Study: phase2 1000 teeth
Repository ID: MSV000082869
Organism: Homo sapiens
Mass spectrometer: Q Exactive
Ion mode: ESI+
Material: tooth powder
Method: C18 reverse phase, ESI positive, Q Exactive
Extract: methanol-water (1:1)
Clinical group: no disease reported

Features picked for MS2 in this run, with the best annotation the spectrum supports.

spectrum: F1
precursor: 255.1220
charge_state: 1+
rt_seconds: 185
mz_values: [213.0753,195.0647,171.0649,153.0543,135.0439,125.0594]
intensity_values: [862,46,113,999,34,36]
assignment: ["C10H13O5+ (loss of C3H6)","C10H11O4+ (loss of C3H8O)","C8H11O4+ (loss of C5H8O)","C8H9O3+",null,null]
Annotation: Ion C13H19O5+, likely [M+H]+ of C13H18O5; structure open. (p = 0.87)

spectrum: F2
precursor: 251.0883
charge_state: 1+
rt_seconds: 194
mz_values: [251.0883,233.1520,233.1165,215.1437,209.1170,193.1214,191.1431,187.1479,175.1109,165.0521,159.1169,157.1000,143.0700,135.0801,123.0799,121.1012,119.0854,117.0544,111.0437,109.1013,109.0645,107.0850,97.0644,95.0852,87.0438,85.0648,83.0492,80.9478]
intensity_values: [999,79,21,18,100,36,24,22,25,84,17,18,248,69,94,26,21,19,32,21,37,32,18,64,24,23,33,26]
assignment: ["precursor",null,null,null,null,null,null,null,null,"C7H10NaO3+ (loss of C4H6O2)",null,null,"C7H11O3+","C9H11O+","C8H11O+","C9H13+","C9H11+","C5H9O3+","C6H7O2+","C8H13+","C7H9O+","C8H11+","C6H9O+","C7H11+","C4H7O2+","C5H9O+","C5H7O+",null]
Annotation: Ion C11H16NaO5+, likely [M+Na]+ of C11H16O5; structure open. Class: Glycerolipids. (p = 0.97).
Ranked candidates for C11H16O5 [M+Na]+: 0.35 C=C(C)C(=O)OCC(O)COC(=O)C(=C)C; 0.08 (3-but-2-enoyloxy-2-hydroxypropyl) but-2-enoate, CC=CC(=O)OCC(O)COC(=O)C=CC; 0.05 C=C(C)C(=O)OCC(CO)OC(=O)C(=C)C; 0.52 not listed

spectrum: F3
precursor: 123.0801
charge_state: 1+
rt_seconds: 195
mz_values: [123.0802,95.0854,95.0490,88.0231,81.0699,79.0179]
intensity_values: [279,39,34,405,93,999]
assignment: ["precursor",null,null,null,"C6H9+ (loss of C2H2O)","C5H3O+ (loss of C3H8)"]
Annotation: Ion C8H11O+, likely [M+H]+ of C8H10O; structure open. (p = 0.95)

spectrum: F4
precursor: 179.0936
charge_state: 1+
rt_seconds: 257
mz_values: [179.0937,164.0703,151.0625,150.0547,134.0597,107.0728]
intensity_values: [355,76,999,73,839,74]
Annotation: Not annotated.

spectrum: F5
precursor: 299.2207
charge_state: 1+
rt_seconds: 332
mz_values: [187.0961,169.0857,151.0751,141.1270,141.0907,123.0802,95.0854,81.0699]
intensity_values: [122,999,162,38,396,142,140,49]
assignment: ["C9H15O4+","C9H13O3+","C9H11O2+",null,"C8H13O2+","C8H11O+","C7H11+","C6H9+"]
Annotation: Ion C17H31O4+, likely [M+H]+ of C17H30O4; structure open. (p = 0.90)

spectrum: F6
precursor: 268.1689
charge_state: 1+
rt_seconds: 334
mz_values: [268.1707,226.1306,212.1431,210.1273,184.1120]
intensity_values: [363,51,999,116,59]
assignment: ["precursor",null,"C15H18N+ (loss of C3H4O)","C15H16N+ (loss of C3H6O)","C13H14N+ (loss of C5H8O)"]
Annotation: Composition C18H22NO+; not identified further. (p = 1.00)

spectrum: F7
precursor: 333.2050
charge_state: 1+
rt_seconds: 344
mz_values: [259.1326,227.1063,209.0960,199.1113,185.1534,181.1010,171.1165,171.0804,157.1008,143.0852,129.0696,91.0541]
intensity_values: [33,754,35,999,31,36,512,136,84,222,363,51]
assignment: [null,null,null,"C14H15O+",null,null,"C13H15+","C12H11O+","C12H13+","C11H11+","C10H9+","C7H7+"]
Annotation: Ion C20H29O4+, likely [M+H]+ of C20H28O4; structure open. (p = 0.94)

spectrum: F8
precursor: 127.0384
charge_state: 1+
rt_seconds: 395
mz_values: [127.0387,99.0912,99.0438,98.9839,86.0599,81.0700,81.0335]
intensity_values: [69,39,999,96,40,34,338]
assignment: ["precursor",null,"C5H7O2+ (loss of CO)",null,null,null,"C5H5O+ (loss of CH2O2)"]
Annotation: Composition C6H7O3+; not identified further. (p = 1.00)
